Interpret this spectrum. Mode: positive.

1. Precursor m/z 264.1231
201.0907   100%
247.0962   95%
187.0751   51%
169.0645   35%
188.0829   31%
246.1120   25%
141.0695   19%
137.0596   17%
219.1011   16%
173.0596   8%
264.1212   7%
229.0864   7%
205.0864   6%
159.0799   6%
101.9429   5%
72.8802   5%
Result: The ion is C14H18NO4+. Confidence 1.00. RT = 6.1 min.
Assigned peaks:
  264.1212: precursor
  247.0962: C14H15O4+ (loss of NH3)
  246.1120: C14H16NO3+ (loss of H2O)
  229.0864: C14H13O3+ (loss of H2O + NH3)
  219.1011: C13H15O3+ (loss of CH3NO)
  205.0864: C12H13O3+ (loss of C2H5NO)
  201.0907: C13H13O2+ (loss of CH5NO2)
  188.0829: C12H12O2+•
  187.0751: C12H11O2+ (loss of C2H7NO2)
  173.0596: C11H9O2+ (loss of C3H9NO2)
  169.0645: C12H9O+ (loss of C2H9NO3)
  159.0799: C11H11O+
  141.0695: C11H9+
  137.0596: C8H9O2+

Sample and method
Instrument: Orbitrap Fusion Lumos
Method: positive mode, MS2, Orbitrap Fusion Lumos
Run type: pooled QC
Study: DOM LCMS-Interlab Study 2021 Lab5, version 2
